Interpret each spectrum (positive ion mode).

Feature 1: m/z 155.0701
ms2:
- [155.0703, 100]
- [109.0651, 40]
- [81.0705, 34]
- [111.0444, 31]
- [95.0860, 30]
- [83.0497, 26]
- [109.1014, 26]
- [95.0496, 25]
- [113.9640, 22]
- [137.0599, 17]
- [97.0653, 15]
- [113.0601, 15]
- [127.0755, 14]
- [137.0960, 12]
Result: Composition C8H11O3+; not identified further. RT = 4.6 min.
Fragment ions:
- m/z 155.0703 precursor
- m/z 137.0599 C8H9O2+ (H2O lost)
- m/z 127.0755 C7H11O2+ (CO lost)
- m/z 113.0601 C6H9O2+ (C2H2O lost)
- m/z 111.0444 C6H7O2+ (C2H4O lost)
- m/z 109.0651 C7H9O+ (CH2O2 lost)
- m/z 97.0653 C6H9O+ (C2H2O2 lost)
- m/z 95.0496 C6H7O+ (C2H4O2 lost)
- m/z 83.0497 C5H7O+ (C3H4O2 lost)
- m/z 81.0705 C6H9+ (C2H2O3 lost)

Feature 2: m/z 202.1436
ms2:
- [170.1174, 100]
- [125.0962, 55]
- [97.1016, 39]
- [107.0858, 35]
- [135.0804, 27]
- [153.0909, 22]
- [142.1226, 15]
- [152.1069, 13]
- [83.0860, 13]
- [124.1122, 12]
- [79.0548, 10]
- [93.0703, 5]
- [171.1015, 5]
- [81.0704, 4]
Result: Composition C10H20NO3+; not identified further. Likely class: Fatty Acyls. RT = 5.6 min.
Fragment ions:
- m/z 171.1015 C9H15O3+ (CH5N lost)
- m/z 170.1174 C9H16NO2+ (CH4O lost)
- m/z 153.0909 C9H13O2+ (CH7NO lost)
- m/z 152.1069 C9H14NO+ (CH6O2 lost)
- m/z 142.1226 C8H16NO+ (C2H4O2 lost)
- m/z 135.0804 C9H11O+ (CH9NO2 lost)
- m/z 125.0962 C8H13O+ (C2H7NO2 lost)
- m/z 124.1122 C8H14N+ (C2H6O3 lost)
- m/z 107.0858 C8H11+ (C2H9NO3 lost)
- m/z 97.1016 C7H13+ (C3H7NO3 lost)
- m/z 93.0703 C7H9+ (C3H11NO3 lost)
- m/z 83.0860 C6H11+ (C4H9NO3 lost)
- m/z 79.0548 C6H7+ (C4H13NO3 lost)

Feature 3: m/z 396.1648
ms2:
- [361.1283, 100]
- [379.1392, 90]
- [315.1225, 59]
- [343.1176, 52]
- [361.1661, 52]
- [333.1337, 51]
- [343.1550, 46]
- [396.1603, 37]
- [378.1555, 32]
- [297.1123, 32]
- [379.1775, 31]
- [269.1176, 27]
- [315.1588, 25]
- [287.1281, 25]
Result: Composition C19H26NO8+; not identified further. RT = 4.5 min.
Fragment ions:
- m/z 379.1392 C19H23O8+ (NH3 lost)
- m/z 378.1555 C19H24NO7+ (H2O lost)
- m/z 361.1283 C19H21O7+ (H2O + NH3 lost)
- m/z 343.1176 C19H19O6+ (2 H2O + NH3 lost)
- m/z 333.1337 C18H21O6+ (CH5NO2 lost)
- m/z 315.1225 C18H19O5+ (CH7NO3 lost)
- m/z 297.1123 C18H17O4+ (CH9NO4 lost)
- m/z 287.1281 C17H19O4+ (C2H7NO4 lost)
- m/z 269.1176 C17H17O3+ (C2H9NO5 lost)

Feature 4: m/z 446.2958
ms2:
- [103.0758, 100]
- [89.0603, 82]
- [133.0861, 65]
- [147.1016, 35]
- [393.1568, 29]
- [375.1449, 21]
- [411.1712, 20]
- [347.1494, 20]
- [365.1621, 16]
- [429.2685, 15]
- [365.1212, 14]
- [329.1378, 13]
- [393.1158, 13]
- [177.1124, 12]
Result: Ion C19H44NO10+, likely [M+NH4]+ of C19H40O10; structure open. Likely class: Organooxygen compounds. RT = 4.5 min.
Fragment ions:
- m/z 177.1124 C8H17O4+
- m/z 147.1016 C7H15O3+
- m/z 133.0861 C6H13O3+
- m/z 103.0758 C5H11O2+
- m/z 89.0603 C4H9O2+
Ranked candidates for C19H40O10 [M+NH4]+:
- nonaethylene glycol monomethyl ether, COCCOCCOCCOCCOCCOCCOCCOCCOCCO 0.25
- something else 0.75

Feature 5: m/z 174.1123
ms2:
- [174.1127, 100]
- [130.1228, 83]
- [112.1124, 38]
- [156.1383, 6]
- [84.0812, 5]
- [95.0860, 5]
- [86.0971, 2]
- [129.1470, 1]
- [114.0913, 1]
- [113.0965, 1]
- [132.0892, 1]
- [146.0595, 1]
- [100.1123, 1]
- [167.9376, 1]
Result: Composition C8H16NO3+; not identified further. Possibly formed in the source. RT = 4.7 min.
Fragment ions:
- m/z 174.1127 precursor
- m/z 130.1228 C7H16NO+ (CO2 lost)
- m/z 112.1124 C7H14N+ (CH2O3 lost)
- m/z 95.0860 C7H11+ (CH5NO3 lost)
- m/z 84.0812 C5H10N+ (C3H6O3 lost)

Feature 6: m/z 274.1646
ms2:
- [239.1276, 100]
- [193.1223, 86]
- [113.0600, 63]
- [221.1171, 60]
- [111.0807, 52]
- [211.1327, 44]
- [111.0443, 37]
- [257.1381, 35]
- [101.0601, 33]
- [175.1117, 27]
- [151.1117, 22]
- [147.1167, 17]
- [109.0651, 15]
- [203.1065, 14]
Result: Composition C13H24NO5+; not identified further. RT = 5.0 min.
Fragment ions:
- m/z 257.1381 C13H21O5+ (NH3 lost)
- m/z 239.1276 C13H19O4+ (H2O + NH3 lost)
- m/z 221.1171 C13H17O3+ (2 H2O + NH3 lost)
- m/z 211.1327 C12H19O3+ (CH5NO2 lost)
- m/z 203.1065 C13H15O2+ (H9NO3 lost)
- m/z 193.1223 C12H17O2+ (CH7NO3 lost)
- m/z 175.1117 C12H15O+ (CH9NO4 lost)
- m/z 151.1117 C10H15O+ (C3H9NO4 lost)
- m/z 147.1167 C11H15+ (C2H9NO5 lost)
- m/z 113.0600 C6H9O2+ (C7H15NO3 lost)
- m/z 111.0807 C7H11O+ (C6H13NO4 lost)
- m/z 111.0443 C6H7O2+ (C7H17NO3 lost)
- m/z 109.0651 C7H9O+ (C6H15NO4 lost)
- m/z 101.0601 C5H9O2+ (C8H15NO3 lost)

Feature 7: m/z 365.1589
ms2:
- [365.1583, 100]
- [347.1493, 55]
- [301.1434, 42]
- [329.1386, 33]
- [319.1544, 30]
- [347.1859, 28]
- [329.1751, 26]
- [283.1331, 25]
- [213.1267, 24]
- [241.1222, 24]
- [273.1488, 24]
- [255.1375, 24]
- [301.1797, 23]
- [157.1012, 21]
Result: Composition C19H25O7+; not identified further. RT = 5.6 min.
Fragment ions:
- m/z 365.1583 precursor
- m/z 347.1493 C19H23O6+ (H2O lost)
- m/z 329.1386 C19H21O5+ (2 H2O lost)
- m/z 319.1544 C18H23O5+ (CH2O2 lost)
- m/z 301.1434 C18H21O4+ (CH2O2 + H2O lost)
- m/z 283.1331 C18H19O3+ (CH6O4 lost)
- m/z 273.1488 C17H21O3+ (C2H4O4 lost)
- m/z 255.1375 C17H19O2+ (C2H6O5 lost)
- m/z 241.1222 C16H17O2+ (C3H8O5 lost)
- m/z 157.1012 C12H13+

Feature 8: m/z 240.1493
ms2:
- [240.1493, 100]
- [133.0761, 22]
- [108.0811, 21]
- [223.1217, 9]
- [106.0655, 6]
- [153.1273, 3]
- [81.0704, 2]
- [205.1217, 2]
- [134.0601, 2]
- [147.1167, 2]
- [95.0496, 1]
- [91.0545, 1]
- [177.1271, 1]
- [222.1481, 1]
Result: Ditolylguanidine, Cc1ccccc1N=C(N)Nc1ccccc1C; C15H17N3, [M+H]+. No standard was run. Likely class: Benzene and substituted derivatives. RT = 5.1 min.
Fragment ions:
- m/z 240.1493 precursor
- m/z 147.1167 C11H15+ (C4H3N3 lost)
- m/z 133.0761 C8H9N2+ (C7H9N lost)
- m/z 108.0811 C7H10N+ (C8H8N2 lost)
- m/z 106.0655 C7H8N+ (C8H10N2 lost)
- m/z 91.0545 C7H7+ (C8H11N3 lost)
- m/z 81.0704 C6H9+ (C9H9N3 lost)
Ranked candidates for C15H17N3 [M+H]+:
- Ditolylguanidine, Cc1ccccc1N=C(N)Nc1ccccc1C 0.91
- something else 0.09

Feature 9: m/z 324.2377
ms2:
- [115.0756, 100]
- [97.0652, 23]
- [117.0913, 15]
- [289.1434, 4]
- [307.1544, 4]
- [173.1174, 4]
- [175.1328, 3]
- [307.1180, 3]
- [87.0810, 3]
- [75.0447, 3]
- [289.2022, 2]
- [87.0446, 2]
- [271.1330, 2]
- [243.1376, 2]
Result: Ion C15H34NO6+, likely [M+NH4]+ of C15H30O6; structure open. RT = 5.5 min.
Fragment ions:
- m/z 117.0913 C6H13O2+
- m/z 115.0756 C6H11O2+
- m/z 97.0652 C6H9O+

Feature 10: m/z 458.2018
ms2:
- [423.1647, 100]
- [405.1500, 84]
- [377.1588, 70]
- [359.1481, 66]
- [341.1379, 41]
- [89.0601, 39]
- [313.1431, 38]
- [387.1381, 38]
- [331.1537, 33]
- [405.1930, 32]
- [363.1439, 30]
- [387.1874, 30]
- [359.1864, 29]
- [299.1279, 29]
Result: Ion C21H32NO10+, likely [M+NH4]+ of C21H28O10; structure open. RT = 5.4 min.
Fragment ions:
- m/z 423.1647 C21H27O9+ (H2O + NH3 lost)
- m/z 363.1439 C19H23O7+ (C2H9NO3 lost)
- m/z 331.1537 C19H23O5+ (C2H9NO5 lost)
- m/z 313.1431 C19H21O4+ (C2H11NO6 lost)
- m/z 299.1279 C18H19O4+ (C3H13NO6 lost)
- m/z 89.0601 C4H9O2+

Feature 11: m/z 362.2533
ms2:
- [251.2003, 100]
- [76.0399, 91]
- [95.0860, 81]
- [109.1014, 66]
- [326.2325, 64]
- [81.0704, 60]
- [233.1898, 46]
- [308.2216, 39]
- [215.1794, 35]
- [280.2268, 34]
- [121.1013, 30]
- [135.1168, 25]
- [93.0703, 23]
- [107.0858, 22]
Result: Ion C18H36NO6+, likely [M+H]+ of C18H35NO6; structure open. Likely class: Carboxylic acids and derivatives. RT = 5.4 min.
Fragment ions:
- m/z 326.2325 C18H32NO4+ (2 H2O lost)
- m/z 308.2216 C18H30NO3+ (3 H2O lost)
- m/z 280.2268 C17H30NO2+ (CH6O4 lost)
- m/z 251.2003 C16H27O2+ (C2H9NO4 lost)
- m/z 233.1898 C16H25O+ (C2H11NO5 lost)
- m/z 215.1794 C16H23+ (C2H13NO6 lost)
- m/z 135.1168 C10H15+
- m/z 121.1013 C9H13+
- m/z 109.1014 C8H13+
- m/z 107.0858 C8H11+
- m/z 95.0860 C7H11+
- m/z 93.0703 C7H9+
- m/z 81.0704 C6H9+
- m/z 76.0399 C2H6NO2+
Ranked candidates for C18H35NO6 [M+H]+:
- O=C(O)CNC(=O)CCCCCCCC(O)C(O)CCCCCCO (in silico) 0.16
- something else 0.84

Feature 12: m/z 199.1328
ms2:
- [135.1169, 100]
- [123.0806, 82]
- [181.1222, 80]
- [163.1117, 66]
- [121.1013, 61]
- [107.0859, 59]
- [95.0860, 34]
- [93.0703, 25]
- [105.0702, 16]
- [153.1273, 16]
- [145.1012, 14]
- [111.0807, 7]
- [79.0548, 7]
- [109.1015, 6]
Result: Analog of Loliolide (CC1(C)CC(O)CC2(C)OC(=O)C=C12); mass difference +2.0157, +H2. Formula C11H18O3, [M+H]+. Probably two more hydrogens (a reduced form); the site is not known. The scaffold is a hypothesis. RT = 5.7 min.
Fragment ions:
- m/z 181.1222 C11H17O2+ (H2O lost)
- m/z 163.1117 C11H15O+ (2 H2O lost)
- m/z 153.1273 C10H17O+ (CH2O2 lost)
- m/z 145.1012 C11H13+ (3 H2O lost)
- m/z 135.1169 C10H15+ (CH2O2 + H2O lost)
- m/z 123.0806 C8H11O+ (C3H8O2 lost)
- m/z 121.1013 C9H13+ (C2H6O3 lost)
- m/z 111.0807 C7H11O+ (C4H8O2 lost)
- m/z 109.1015 C8H13+ (C3H6O3 lost)
- m/z 107.0859 C8H11+ (C3H8O3 lost)
- m/z 105.0702 C8H9+ (C3H10O3 lost)
- m/z 95.0860 C7H11+ (C4H8O3 lost)
- m/z 93.0703 C7H9+ (C4H10O3 lost)
- m/z 79.0548 C6H7+ (C5H12O3 lost)

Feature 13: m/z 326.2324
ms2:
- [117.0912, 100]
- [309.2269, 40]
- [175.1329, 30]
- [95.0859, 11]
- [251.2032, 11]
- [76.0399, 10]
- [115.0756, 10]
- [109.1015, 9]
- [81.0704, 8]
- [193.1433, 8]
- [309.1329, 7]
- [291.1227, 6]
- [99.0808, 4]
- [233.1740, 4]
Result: Composition C18H32NO4+; not identified further. RT = 5.4 min.
Fragment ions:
- m/z 193.1433 C9H21O4+ (C9H11N lost)
- m/z 175.1329 C9H19O3+ (C9H13NO lost)
- m/z 117.0912 C6H13O2+
- m/z 115.0756 C6H11O2+
- m/z 109.1015 C8H13+
- m/z 95.0859 C7H11+
- m/z 81.0704 C6H9+
- m/z 76.0399 C2H6NO2+

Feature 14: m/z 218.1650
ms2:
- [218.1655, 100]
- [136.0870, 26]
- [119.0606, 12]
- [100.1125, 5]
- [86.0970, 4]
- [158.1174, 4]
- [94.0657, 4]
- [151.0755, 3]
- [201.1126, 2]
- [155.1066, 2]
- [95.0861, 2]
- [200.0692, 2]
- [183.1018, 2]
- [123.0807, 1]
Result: Ion C13H20N3+, likely [M+H]+ of C13H19N3; structure open. RT = 5.3 min.
Fragment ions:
- m/z 218.1655 precursor
- m/z 136.0870 C7H10N3+ (C6H10 lost)
- m/z 119.0606 C7H7N2+ (C6H13N lost)
- m/z 100.1125 C6H14N+ (C7H6N2 lost)
- m/z 95.0861 C7H11+ (C6H9N3 lost)
- m/z 94.0657 C6H8N+ (C7H12N2 lost)
- m/z 86.0970 C5H12N+ (C8H8N2 lost)
Ranked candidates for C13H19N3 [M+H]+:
- 2-cyclohexyl-1-phenylguanidine, NC(=NC1CCCCC1)Nc1ccccc1 0.36
- something else 0.64

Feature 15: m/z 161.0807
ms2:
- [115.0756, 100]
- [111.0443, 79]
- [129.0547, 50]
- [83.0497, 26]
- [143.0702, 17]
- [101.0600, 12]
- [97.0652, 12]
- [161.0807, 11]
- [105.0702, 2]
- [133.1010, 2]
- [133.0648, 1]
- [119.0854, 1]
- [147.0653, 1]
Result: Composition C7H13O4+; not identified further. RT = 5.6 min.
Fragment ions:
- m/z 161.0807 precursor
- m/z 143.0702 C7H11O3+ (H2O lost)
- m/z 129.0547 C6H9O3+ (CH4O lost)
- m/z 115.0756 C6H11O2+ (CH2O2 lost)
- m/z 111.0443 C6H7O2+ (CH6O2 lost)
- m/z 101.0600 C5H9O2+ (C2H4O2 lost)
- m/z 97.0652 C6H9O+ (CH2O2 + H2O lost)
- m/z 83.0497 C5H7O+ (C2H6O3 lost)

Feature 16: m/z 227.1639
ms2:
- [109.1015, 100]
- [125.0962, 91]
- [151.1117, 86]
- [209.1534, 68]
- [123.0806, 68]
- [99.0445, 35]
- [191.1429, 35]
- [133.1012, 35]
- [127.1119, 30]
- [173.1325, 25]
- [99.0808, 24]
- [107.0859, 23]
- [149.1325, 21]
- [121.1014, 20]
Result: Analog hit: 7-methylidene-10-oxo-4-propan-2-ylundec-5-enoic acid | C=C(C=CC(CCC(=O)O)C(C)C)CCC(C)=O | [M+H]+ | delta -26.0157 | -C2H2. Likely C13H22O3, observed as [M+H]+. The formula is firmer than the structure. RT = 4.9 min.
Fragment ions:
- m/z 209.1534 C13H21O2+ (H2O lost)
- m/z 191.1429 C13H19O+ (2 H2O lost)
- m/z 173.1325 C13H17+ (3 H2O lost)
- m/z 151.1117 C10H15O+ (C3H8O2 lost)
- m/z 149.1325 C11H17+ (C2H6O3 lost)
- m/z 133.1012 C10H13+ (C3H10O3 lost)
- m/z 127.1119 C8H15O+ (C5H8O2 lost)
- m/z 123.0806 C8H11O+ (C5H12O2 lost)
- m/z 121.1014 C9H13+ (C4H10O3 lost)
- m/z 109.1015 C8H13+ (C5H10O3 lost)
- m/z 107.0859 C8H11+ (C5H12O3 lost)
- m/z 99.0445 C5H7O2+ (C8H16O lost)

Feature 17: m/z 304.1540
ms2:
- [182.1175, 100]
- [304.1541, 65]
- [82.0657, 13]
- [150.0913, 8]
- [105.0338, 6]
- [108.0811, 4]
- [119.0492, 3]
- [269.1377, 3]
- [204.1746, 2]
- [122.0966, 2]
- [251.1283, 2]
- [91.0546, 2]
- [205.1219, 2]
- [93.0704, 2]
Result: Level 2: Cocaine | C17H21NO4 | [M+H]+ | COC(=O)C1C(OC(=O)c2ccccc2)CC2CCC1N2C. (Benzenoids > Benzene and substituted derivatives). RT = 4.9 min.
Fragment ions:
- m/z 304.1541 precursor
- m/z 182.1175 C10H16NO2+ (C7H6O2 lost)
- m/z 150.0913 C9H12NO+ (C8H10O3 lost)
- m/z 122.0966 C8H12N+ (C9H10O4 lost)
- m/z 119.0492 C8H7O+ (C9H15NO3 lost)
- m/z 108.0811 C7H10N+ (C10H12O4 lost)
- m/z 105.0338 C7H5O+ benzoyl
- m/z 93.0704 C7H9+
- m/z 91.0546 C7H7+
- m/z 82.0657 C5H8N+

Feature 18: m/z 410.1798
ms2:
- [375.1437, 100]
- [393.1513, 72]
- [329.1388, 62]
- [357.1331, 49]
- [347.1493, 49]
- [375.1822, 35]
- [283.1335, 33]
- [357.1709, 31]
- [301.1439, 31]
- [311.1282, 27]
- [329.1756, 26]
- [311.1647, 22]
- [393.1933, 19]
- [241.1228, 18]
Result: Ion C20H28NO8+, likely [M+NH4]+ of C20H24O8; structure open. RT = 5.4 min.
Fragment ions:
- m/z 375.1437 C20H23O7+ (H2O + NH3 lost)
- m/z 357.1331 C20H21O6+ (2 H2O + NH3 lost)
- m/z 347.1493 C19H23O6+ (CH5NO2 lost)
- m/z 329.1388 C19H21O5+ (CH7NO3 lost)
- m/z 311.1282 C19H19O4+ (CH9NO4 lost)
- m/z 301.1439 C18H21O4+ (C2H7NO4 lost)
- m/z 283.1335 C18H19O3+ (C2H9NO5 lost)
- m/z 241.1228 C16H17O2+ (C4H11NO6 lost)

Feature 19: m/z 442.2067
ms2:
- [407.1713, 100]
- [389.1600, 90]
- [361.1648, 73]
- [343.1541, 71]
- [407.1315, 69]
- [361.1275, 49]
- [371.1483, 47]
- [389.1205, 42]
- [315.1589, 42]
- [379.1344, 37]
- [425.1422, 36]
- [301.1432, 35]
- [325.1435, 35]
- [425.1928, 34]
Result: Ion C21H32NO9+, likely [M+NH4]+ of C21H28O9; structure open. RT = 5.1 min.
Fragment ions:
- m/z 407.1713 C21H27O8+ (H2O + NH3 lost)
- m/z 389.1600 C21H25O7+ (2 H2O + NH3 lost)
- m/z 361.1648 C20H25O6+ (CH7NO3 lost)
- m/z 343.1541 C20H23O5+ (CH9NO4 lost)
- m/z 325.1435 C20H21O4+ (CH11NO5 lost)
- m/z 315.1589 C19H23O4+ (C2H9NO5 lost)
- m/z 301.1432 C18H21O4+ (C3H11NO5 lost)

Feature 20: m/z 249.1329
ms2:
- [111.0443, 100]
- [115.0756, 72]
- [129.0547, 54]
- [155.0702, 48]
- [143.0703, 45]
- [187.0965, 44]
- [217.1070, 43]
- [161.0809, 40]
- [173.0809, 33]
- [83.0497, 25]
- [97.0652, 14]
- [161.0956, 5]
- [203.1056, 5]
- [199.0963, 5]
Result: Ion C11H21O6+, likely [M+H]+ of C11H20O6; structure open. RT = 4.7 min.
Fragment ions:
- m/z 217.1070 C10H17O5+ (CH4O lost)
- m/z 199.0963 C10H15O4+ (CH6O2 lost)
- m/z 187.0965 C9H15O4+ (C2H6O2 lost)
- m/z 173.0809 C8H13O4+ (C3H8O2 lost)
- m/z 161.0809 C7H13O4+ (C4H8O2 lost)
- m/z 155.0702 C8H11O3+ (C3H10O3 lost)
- m/z 143.0703 C7H11O3+ (C4H10O3 lost)
- m/z 129.0547 C6H9O3+ (C5H12O3 lost)
- m/z 115.0756 C6H11O2+ (C5H10O4 lost)
- m/z 111.0443 C6H7O2+ (C5H14O4 lost)
- m/z 97.0652 C6H9O+ (C5H12O5 lost)
- m/z 83.0497 C5H7O+ (C6H14O5 lost)
Ranked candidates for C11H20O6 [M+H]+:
- 6-O-[2-(2-hydroxyethoxy)ethyl] 1-O-methyl hexanedioate, COC(=O)CCCCC(=O)OCCOCCO (in silico) 0.13
- O=C(O)CCCCCC(=O)OCCOCCO (in silico) 0.04
- something else 0.83

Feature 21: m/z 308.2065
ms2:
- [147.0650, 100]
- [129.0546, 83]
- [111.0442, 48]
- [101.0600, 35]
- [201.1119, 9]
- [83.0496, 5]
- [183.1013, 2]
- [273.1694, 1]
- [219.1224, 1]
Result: Composition C14H30NO6+; not identified further. Likely class: Fatty Acyls. RT = 5.5 min.
Fragment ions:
- m/z 147.0650 C6H11O4+ (C8H19NO2 lost)
- m/z 129.0546 C6H9O3+ (C8H21NO3 lost)
- m/z 111.0442 C6H7O2+ (C8H23NO4 lost)
- m/z 101.0600 C5H9O2+
- m/z 83.0496 C5H7O+

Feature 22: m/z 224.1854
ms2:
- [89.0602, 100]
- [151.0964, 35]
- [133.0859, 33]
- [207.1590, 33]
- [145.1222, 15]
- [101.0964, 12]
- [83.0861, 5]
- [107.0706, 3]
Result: Triethylene glycol monobutyl ether, CCCCOCCOCCOCCO; C10H22O4, [M+NH4]+. No standard was run. Likely class: Organooxygen compounds. RT = 5.3 min.
Fragment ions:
- m/z 207.1590 C10H23O4+ (NH3 lost)
- m/z 151.0964 C6H15O4+ (C4H11N lost)
- m/z 145.1222 C8H17O2+ (C2H9NO2 lost)
- m/z 101.0964 C6H13O+ (C4H13NO3 lost)
- m/z 89.0602 C4H9O2+ (C6H17NO2 lost)
- m/z 83.0861 C6H11+ (C4H15NO4 lost)
Ranked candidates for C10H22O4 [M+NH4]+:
- Triethylene glycol monobutyl ether, CCCCOCCOCCOCCO 0.96
- something else 0.04

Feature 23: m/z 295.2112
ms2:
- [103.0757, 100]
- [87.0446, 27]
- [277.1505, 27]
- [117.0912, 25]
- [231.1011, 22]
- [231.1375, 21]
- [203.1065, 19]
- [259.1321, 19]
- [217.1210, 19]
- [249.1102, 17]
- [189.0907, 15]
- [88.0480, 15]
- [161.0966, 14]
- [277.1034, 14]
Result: Ion C14H31O6+, likely [M+H]+ of C14H30O6; structure open. RT = 4.9 min.
Fragment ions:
- m/z 161.0966 C11H13O+ (C3H18O5 lost)
- m/z 117.0912 C6H13O2+ (C8H18O4 lost)
- m/z 103.0757 C5H11O2+ (C9H20O4 lost)
- m/z 87.0446 C4H7O2+

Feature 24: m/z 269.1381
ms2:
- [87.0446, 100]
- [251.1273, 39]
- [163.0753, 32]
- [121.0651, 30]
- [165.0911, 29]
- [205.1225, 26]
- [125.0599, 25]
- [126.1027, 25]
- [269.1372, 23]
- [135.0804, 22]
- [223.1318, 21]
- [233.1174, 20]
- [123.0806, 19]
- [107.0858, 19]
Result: Ion C14H21O5+, likely [M+H]+ of C14H20O5; structure open. RT = 5.3 min.
Fragment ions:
- m/z 269.1372 precursor
- m/z 251.1273 C14H19O4+ (H2O lost)
- m/z 233.1174 C14H17O3+ (2 H2O lost)
- m/z 205.1225 C13H17O2+ (CH2O2 + H2O lost)
- m/z 165.0911 C10H13O2+ (C4H8O3 lost)
- m/z 163.0753 C10H11O2+ (C4H10O3 lost)
- m/z 135.0804 C9H11O+ (C5H10O4 lost)
- m/z 125.0599 C7H9O2+ (C7H12O3 lost)
- m/z 123.0806 C8H11O+ (C6H10O4 lost)
- m/z 121.0651 C8H9O+ (C6H12O4 lost)
- m/z 107.0858 C8H11+ (C6H10O5 lost)
- m/z 87.0446 C4H7O2+ (C10H14O3 lost)

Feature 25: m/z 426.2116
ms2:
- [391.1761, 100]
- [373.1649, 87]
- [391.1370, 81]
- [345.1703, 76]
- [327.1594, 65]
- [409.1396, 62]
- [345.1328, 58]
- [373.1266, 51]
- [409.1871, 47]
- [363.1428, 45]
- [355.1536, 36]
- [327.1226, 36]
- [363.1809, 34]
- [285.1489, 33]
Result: Ion C21H32NO8+, likely [M+NH4]+ of C21H28O8; structure open. RT = 5.6 min.
Fragment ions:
- m/z 409.1871 C21H29O8+ (NH3 lost)
- m/z 391.1761 C21H27O7+ (H2O + NH3 lost)
- m/z 373.1649 C21H25O6+ (2 H2O + NH3 lost)
- m/z 363.1809 C20H27O6+ (CH5NO2 lost)
- m/z 355.1536 C21H23O5+ (H9NO3 lost)
- m/z 345.1703 C20H25O5+ (CH7NO3 lost)
- m/z 327.1594 C20H23O4+ (CH9NO4 lost)
- m/z 327.1226 C19H19O5+ (C2H13NO3 lost)
- m/z 285.1489 C18H21O3+ (C3H11NO5 lost)

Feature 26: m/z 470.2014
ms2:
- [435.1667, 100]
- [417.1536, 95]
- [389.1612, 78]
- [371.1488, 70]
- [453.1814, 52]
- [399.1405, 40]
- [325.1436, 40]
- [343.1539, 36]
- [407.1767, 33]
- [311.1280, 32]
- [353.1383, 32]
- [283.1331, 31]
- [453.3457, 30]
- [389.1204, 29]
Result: Ion C22H32NO10+, likely [M+NH4]+ of C22H28O10; structure open. RT = 4.8 min.
Fragment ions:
- m/z 435.1667 C22H27O9+ (H2O + NH3 lost)
- m/z 389.1612 C21H25O7+ (CH7NO3 lost)
- m/z 371.1488 C21H23O6+ (CH9NO4 lost)
- m/z 353.1383 C21H21O5+ (CH11NO5 lost)
- m/z 343.1539 C20H23O5+ (C2H9NO5 lost)
- m/z 325.1436 C20H21O4+ (C2H11NO6 lost)
- m/z 311.1280 C19H19O4+ (C3H13NO6 lost)

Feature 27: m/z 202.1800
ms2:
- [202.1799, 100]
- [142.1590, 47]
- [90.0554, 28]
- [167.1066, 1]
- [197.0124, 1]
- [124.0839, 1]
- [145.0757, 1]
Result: Ion C11H24NO2+, likely [M+H]+ of C11H23NO2; structure open. Likely class: Carboxylic acids and derivatives. RT = 5.1 min.
Fragment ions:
- m/z 202.1799 precursor
- m/z 142.1590 C9H20N+ (C2H4O2 lost)
- m/z 90.0554 C3H8NO2+ (C8H16 lost)

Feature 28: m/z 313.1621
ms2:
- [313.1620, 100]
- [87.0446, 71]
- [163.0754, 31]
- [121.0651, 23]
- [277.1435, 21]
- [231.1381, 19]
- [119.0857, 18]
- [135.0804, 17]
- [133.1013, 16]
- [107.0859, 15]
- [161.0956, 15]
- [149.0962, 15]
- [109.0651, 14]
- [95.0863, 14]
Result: Ion C14H26NaO6+, likely [M+Na]+ of C14H26O6; structure open. Likely class: Fatty Acyls. Another ion of the same compound would help confirm this. RT = 5.5 min.
Fragment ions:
- m/z 313.1620 precursor
- m/z 163.0754 C10H11O2+ (C4H15NaO4 lost)
- m/z 161.0956 C11H13O+ (C3H13NaO5 lost)
- m/z 149.0962 C10H13O+ (C4H13NaO5 lost)
- m/z 135.0804 C9H11O+ (C5H15NaO5 lost)
- m/z 133.1013 C10H13+ (C4H13NaO6 lost)
- m/z 121.0651 C8H9O+ (C6H17NaO5 lost)
- m/z 119.0857 C9H11+ (C5H15NaO6 lost)
- m/z 109.0651 C7H9O+
- m/z 107.0859 C8H11+
- m/z 95.0863 C7H11+
- m/z 87.0446 C4H7O2+

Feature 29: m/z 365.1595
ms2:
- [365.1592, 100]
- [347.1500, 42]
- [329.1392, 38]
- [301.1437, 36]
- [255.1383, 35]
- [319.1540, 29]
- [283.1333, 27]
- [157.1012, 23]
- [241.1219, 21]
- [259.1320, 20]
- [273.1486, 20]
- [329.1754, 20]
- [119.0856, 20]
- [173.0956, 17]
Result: Composition C19H25O7+; not identified further. RT = 5.1 min.
Fragment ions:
- m/z 365.1592 precursor
- m/z 347.1500 C19H23O6+ (H2O lost)
- m/z 329.1392 C19H21O5+ (2 H2O lost)
- m/z 319.1540 C18H23O5+ (CH2O2 lost)
- m/z 301.1437 C18H21O4+ (CH2O2 + H2O lost)
- m/z 283.1333 C18H19O3+ (CH6O4 lost)
- m/z 273.1486 C17H21O3+ (C2H4O4 lost)
- m/z 255.1383 C17H19O2+ (C2H6O5 lost)
- m/z 241.1219 C16H17O2+ (C3H8O5 lost)
- m/z 173.0956 C12H13O+ (C7H12O6 lost)
- m/z 157.1012 C12H13+
- m/z 119.0856 C9H11+

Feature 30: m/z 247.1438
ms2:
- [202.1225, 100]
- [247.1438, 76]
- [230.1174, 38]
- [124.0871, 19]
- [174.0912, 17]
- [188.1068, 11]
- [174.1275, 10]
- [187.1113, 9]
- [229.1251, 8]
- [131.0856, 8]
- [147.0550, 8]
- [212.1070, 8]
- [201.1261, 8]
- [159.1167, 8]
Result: Composition C14H19N2O2+; not identified further. RT = 5.0 min.
Fragment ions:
- m/z 247.1438 precursor
- m/z 230.1174 C14H16NO2+ (NH3 lost)
- m/z 212.1070 C14H14NO+ (H2O + NH3 lost)
- m/z 202.1225 C13H16NO+ (CH3NO lost)
- m/z 188.1068 C12H14NO+ (C2H5NO lost)
- m/z 187.1113 C13H15O+ (CH4N2O lost)
- m/z 174.1275 C12H16N+ (C2H3NO2 lost)
- m/z 174.0912 C11H12NO+ (C3H7NO lost)
- m/z 159.1167 C12H15+ (C2H4N2O2 lost)
- m/z 147.0550 C8H7N2O+ (C6H12O lost)
- m/z 131.0856 C10H11+ (C4H8N2O2 lost)

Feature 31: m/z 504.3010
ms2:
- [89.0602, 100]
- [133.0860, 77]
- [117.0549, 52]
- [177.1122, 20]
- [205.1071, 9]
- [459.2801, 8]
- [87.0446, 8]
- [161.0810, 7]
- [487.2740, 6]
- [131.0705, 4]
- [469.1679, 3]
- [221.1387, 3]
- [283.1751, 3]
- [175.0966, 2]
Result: Ion C21H46NO12+, likely [M+NH4]+ of C21H42O12; structure open. Likely class: Carboxylic acids and derivatives. RT = 4.7 min.
Fragment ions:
- m/z 459.2801 C20H43O11+ (CH3NO lost)
- m/z 205.1071 C9H17O5+
- m/z 177.1122 C8H17O4+
- m/z 161.0810 C7H13O4+
- m/z 133.0860 C6H13O3+
- m/z 117.0549 C5H9O3+
- m/z 89.0602 C4H9O2+
- m/z 87.0446 C4H7O2+
Ranked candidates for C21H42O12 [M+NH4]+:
- O=C(O)CCOCCOCCOCCOCCOCCOCCOCCOCCOCCO 0.15
- COC(=O)COCCOCCOCCOCCOCCOCCOCCOCCOCCO 0.07
- something else 0.78

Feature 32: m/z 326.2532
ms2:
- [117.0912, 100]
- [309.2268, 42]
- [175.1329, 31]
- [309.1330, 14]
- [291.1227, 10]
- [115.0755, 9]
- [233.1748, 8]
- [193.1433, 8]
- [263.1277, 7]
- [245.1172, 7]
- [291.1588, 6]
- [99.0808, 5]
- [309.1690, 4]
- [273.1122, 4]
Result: Ion C15H36NO6+, likely [M+NH4]+ of C15H32O6; structure open. Likely class: Organooxygen compounds. RT = 5.5 min.
Fragment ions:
- m/z 309.2268 C15H33O6+ (NH3 lost)
- m/z 233.1748 C12H25O4+ (C3H11NO2 lost)
- m/z 193.1433 C9H21O4+ (C6H15NO2 lost)
- m/z 175.1329 C9H19O3+ (C6H17NO3 lost)
- m/z 117.0912 C6H13O2+
- m/z 115.0755 C6H11O2+
- m/z 99.0808 C6H11O+

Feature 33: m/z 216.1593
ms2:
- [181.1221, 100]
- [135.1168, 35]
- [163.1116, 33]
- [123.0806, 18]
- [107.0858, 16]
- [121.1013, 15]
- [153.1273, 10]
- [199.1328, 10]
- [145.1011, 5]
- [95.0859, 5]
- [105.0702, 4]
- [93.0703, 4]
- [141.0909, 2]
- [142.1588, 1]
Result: Ion C11H22NO3+, likely [M+NH4]+ of C11H18O3; structure open. RT = 5.7 min.
Fragment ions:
- m/z 199.1328 C11H19O3+ (NH3 lost)
- m/z 181.1221 C11H17O2+ (H2O + NH3 lost)
- m/z 163.1116 C11H15O+ (2 H2O + NH3 lost)
- m/z 153.1273 C10H17O+ (CH5NO2 lost)
- m/z 145.1011 C11H13+ (H9NO3 lost)
- m/z 135.1168 C10H15+ (CH7NO3 lost)
- m/z 123.0806 C8H11O+ (C3H11NO2 lost)
- m/z 121.1013 C9H13+ (C2H9NO3 lost)
- m/z 107.0858 C8H11+ (C3H11NO3 lost)
- m/z 105.0702 C8H9+ (C3H13NO3 lost)
- m/z 95.0859 C7H11+ (C4H11NO3 lost)
Ranked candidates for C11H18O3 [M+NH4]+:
- 5-(6-oxoheptyl)oxolan-2-one, CC(=O)CCCCCC1CCC(=O)O1 0.30
- undecane-2,5,10-trione, CC(=O)CCCCC(=O)CCC(C)=O 0.12
- CC(=O)CCCCC1OC(=O)CC1C (in silico) 0.04
- something else 0.54

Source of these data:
Source given for the study: environmental samples
MS platform: Q Exactive
Study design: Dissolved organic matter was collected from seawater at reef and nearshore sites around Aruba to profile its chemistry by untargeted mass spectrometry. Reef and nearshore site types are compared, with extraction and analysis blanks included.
Run details: setting: reef; method: C18 reverse phase, Q Exactive; extract: solid phase extraction (PPL), methanol elution; depth (m): 10; material: seawater dissolved organic matter
Project: DOM samples from Aruba 2019
